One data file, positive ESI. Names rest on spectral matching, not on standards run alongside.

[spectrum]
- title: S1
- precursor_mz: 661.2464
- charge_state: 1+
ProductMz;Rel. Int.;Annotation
81.9360;2.4;
86.0625;2.5;
289.0533;4.1;C9H14NaO9+
336.6539;2.5;
337.1757;2.8;
353.1716;10.6;C20H26NaO4+
477.9916;2.6;
515.2257;9.4;
557.2360;70.1;
601.2249;71.3;C29H38NaO12+ (C2H4O2 lost)
617.2574;13.0;C30H42NaO12+ (CO2 lost)
661.2462;100.0;C31H42NaO14+ precursor
-> Likely formula C31H42O14 ([M+Na]+, ion C31H42NaO14+). (p = 0.96). Retention 297 s.

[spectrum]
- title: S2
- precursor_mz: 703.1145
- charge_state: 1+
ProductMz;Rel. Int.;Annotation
50.0024;4.0;
69.9030;4.1;
85.0290;7.1;C4H5O2+
109.0289;6.4;C6H5O2+
127.0389;10.3;C6H7O3+
130.8886;5.0;
130.9497;5.5;
153.0183;39.1;C7H5O4+
159.0297;6.6;C6H7O5+
188.2368;5.3;
195.7854;5.6;
303.0503;25.5;C15H11O7+
455.0608;100.0;C22H15O11+
-> Tentative composition C31H27O19+. (p = 0.55). Retention 295 s.

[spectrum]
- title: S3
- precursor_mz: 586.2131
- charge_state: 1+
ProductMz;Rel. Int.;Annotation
97.0289;11.3;C5H5O2+
115.0393;6.3;C5H7O3+
153.0182;72.8;C7H5O4+
171.0283;6.2;C7H7O5+
249.0394;3.1;
267.0497;17.2;C12H11O7+
285.0603;100.0;C12H13O8+
-> Likely formula C26H32O14 ([M+NH4]+, ion C26H36NO14+). Likely class: Benzene and substituted derivatives. (p = 0.99). Retention 280 s.

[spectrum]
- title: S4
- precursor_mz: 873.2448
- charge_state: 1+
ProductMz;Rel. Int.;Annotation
72.0058;3.8;
92.9395;3.6;
97.0288;12.8;C5H5O2+
120.9367;3.6;
147.0438;41.0;C9H7O2+
167.0340;10.3;C8H7O4+
215.0702;9.7;C13H11O3+
243.0646;6.8;C14H11O4+
261.0752;18.7;C14H13O5+
287.0548;100.0;C15H11O6+
435.0531;3.8;
531.9049;3.7;
654.1888;3.6;
747.9543;4.7;
828.6482;4.3;
-> Likely formula C41H44O21 ([M+H]+, ion C41H45O21+). Likely class: Flavonoids. (p = 0.95). Retention 298 s.
Chance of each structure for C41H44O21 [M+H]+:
CC1OC(OCC2OC(Oc3c(-c4ccc(O)cc4)oc4cc(O)cc(O)c4c3=O)C(OC3OCC(O)(COC(=O)C=Cc4ccc(O)cc4)C3O)C(O)C2O)C(O)C(O)C1O (in silico), p=11%
CC1OC(Oc2cc(O)c3c(=O)c(OC4OCC(O)C(O)C4OC4OC(COC(=O)C=Cc5ccc(O)cc5)C(O)C(O)C4O)c(-c4ccc(O)cc4)oc3c2)C(O)C(O)C1O, p=4%
other, p=85%

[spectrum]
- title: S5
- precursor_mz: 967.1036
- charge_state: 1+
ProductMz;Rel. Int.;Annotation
109.0288;4.0;
127.0389;3.6;
153.0182;43.8;C7H5O4+
259.0232;3.2;
277.0341;100.0;C13H9O7+
303.0133;24.8;
333.0232;3.2;
351.0347;10.0;C15H11O10+
-> Ion formula C42H31O27+; adduct and structure open. Likely class: Tannins. (p = 0.95). Retention 273 s.

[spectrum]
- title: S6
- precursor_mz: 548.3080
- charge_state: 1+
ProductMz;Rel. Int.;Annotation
73.0292;6.6;C3H5O2+
85.0291;14.9;C4H5O2+
95.0860;7.2;C7H11+
97.0287;7.3;C5H5O2+
105.0701;17.6;C8H9+
113.0967;5.9;C7H13O+
115.0392;12.1;C5H7O3+
119.0857;40.6;C9H11+
127.0388;8.8;C6H7O3+
133.0497;19.4;C5H9O4+
133.1009;4.3;C10H13+
145.0493;14.0;C6H9O4+
145.1009;65.0;C11H13+
159.1165;6.1;C12H15+
163.0603;10.0;C6H11O5+
189.1635;4.5;C14H21+
201.1636;100.0;C15H21+
209.8976;4.7;
219.1745;36.3;C15H23O+
259.0797;8.7;
259.9977;4.9;
295.1009;6.2;
-> Likely formula C26H42O11 ([M+NH4]+, ion C26H46NO11+). Likely class: Prenol lipids. (p = 0.95). Retention 296 s.

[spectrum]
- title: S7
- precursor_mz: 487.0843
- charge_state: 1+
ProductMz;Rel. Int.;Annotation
74.0381;0.7;
104.0020;0.7;
117.8570;0.9;
185.0417;12.2;C6H10NaO5+
260.1577;0.9;
318.1930;0.9;
324.0236;5.2;C15H9NaO7+•
325.0316;22.3;C15H10NaO7+ (C6H10O5 lost)
374.4613;0.9;
436.7272;1.0;
487.0847;100.0;C21H20NaO12+ precursor
-> Ion formula C21H20NaO12+; adduct and structure open. Likely class: Flavonoids. May be an in-source fragment. (p = 1.00). Retention 275 s.

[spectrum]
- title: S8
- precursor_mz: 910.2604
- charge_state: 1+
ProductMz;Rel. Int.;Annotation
137.0233;50.1;C7H5O3+
139.0390;16.7;C7H7O3+
147.0440;100.0;C9H7O2+
155.0338;88.3;C7H7O4+
167.0339;98.5;C8H7O4+
215.0702;4.0;C13H11O3+
243.0650;12.5;C14H11O4+
261.0757;15.8;C14H13O5+
279.0859;11.3;C14H15O6+
321.0604;4.0;
-> Likely formula C40H44O23 ([M+NH4]+, ion C40H48NO23+). (p = 0.98). Retention 277 s.

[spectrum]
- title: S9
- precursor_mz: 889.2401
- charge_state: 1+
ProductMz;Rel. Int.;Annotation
97.0289;15.3;C5H5O2+
112.9266;3.2;
129.0549;3.3;
147.0441;48.2;C9H7O2+
159.0802;5.2;C11H11O+
167.0340;9.8;C8H7O4+
167.1659;3.3;
184.9082;3.6;
215.0705;8.3;C13H11O3+
261.0753;14.8;C14H13O5+
279.2803;3.4;
287.0558;6.0;C15H11O6+
303.0500;100.0;C15H11O7+
305.2728;3.7;
330.8998;3.5;
404.8728;3.7;
469.5663;4.2;
654.5231;4.1;
745.9171;5.1;
865.6549;4.2;
-> Ion formula C41H45O22+; adduct and structure open. Likely class: Flavonoids. (p = 0.99). Retention 288 s.

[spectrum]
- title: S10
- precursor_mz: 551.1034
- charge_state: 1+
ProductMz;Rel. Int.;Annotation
85.0290;10.1;C4H5O2+
105.0183;3.9;C3H5O4+
109.0288;7.1;C6H5O2+
127.0391;13.7;C6H7O3+
159.0286;6.0;C6H7O5+
303.0497;100.0;C15H11O7+
-> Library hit: Quercetin 3-O-malonylglucoside; C24H22O15; [M+H]+; O=C(O)CC(=O)OCC1OC(Oc2c(-c3ccc(O)c(O)c3)oc3cc(O)cc(O)c3c2=O)C(O)C(O)C1O. Regioisomers cannot be ruled out by MS2. (Phenylpropanoids and polyketides > Flavonoids). Retention 286 s.

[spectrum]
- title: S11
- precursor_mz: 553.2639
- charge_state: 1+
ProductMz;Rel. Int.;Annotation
81.8765;4.5;
86.8672;5.1;
107.0860;23.4;C8H11+
135.0806;10.7;C9H11O+
141.9419;4.7;
163.0753;100.0;C10H11O2+
163.1118;11.9;C11H15O+
199.1113;6.1;C14H15O+
225.1272;7.5;C16H17O+
255.1385;5.6;C17H19O2+
267.1737;16.7;C19H23O+
277.1567;9.1;
295.1692;52.7;C20H23O2+
313.1791;90.8;C20H25O3+
355.1904;21.4;C22H27O4+ (C6H14O7 lost)
-> Likely formula C28H40O11 ([M+H]+, ion C28H41O11+). Likely class: Prenol lipids. (p = 0.95). Retention 276 s.
Chance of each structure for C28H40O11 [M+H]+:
C=C1C(O)CC(OC(C)=O)C2(C)C(OC(C)=O)C(OC(C)=O)C3=C(C)C(O)CC3(C(C)(C)O)C(OC(C)=O)C12, p=15%
other, p=85%

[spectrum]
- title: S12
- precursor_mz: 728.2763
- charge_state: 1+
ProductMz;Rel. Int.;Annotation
66.9913;3.1;
67.0262;3.0;
85.0290;4.4;C4H5O2+
91.9296;4.0;
97.0288;34.2;C5H5O2+
115.0684;3.8;
163.0388;100.0;C9H7O3+
167.0341;20.0;C8H7O4+
175.0757;5.9;C11H11O2+
190.9582;3.1;
213.0542;5.0;C13H9O3+
225.0764;5.7;C11H13O5+
231.0648;17.9;C13H11O4+
259.0599;8.1;C14H11O5+
277.0702;58.2;C14H13O6+
281.2917;4.2;
295.0832;6.1;
611.3738;4.5;
-> Likely formula C33H42O17 ([M+NH4]+, ion C33H46NO17+). Likely class: Cinnamic acids and derivatives. (p = 0.93). Retention 293 s.

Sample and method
Organism: Euphorbia jansenvillensis
Instrument: Orbitrap Fusion
Study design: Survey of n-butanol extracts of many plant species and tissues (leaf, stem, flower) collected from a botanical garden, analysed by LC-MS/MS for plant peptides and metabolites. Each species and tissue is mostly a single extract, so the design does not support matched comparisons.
Material: leaf
Setting: botanical garden, adult live plants
Study: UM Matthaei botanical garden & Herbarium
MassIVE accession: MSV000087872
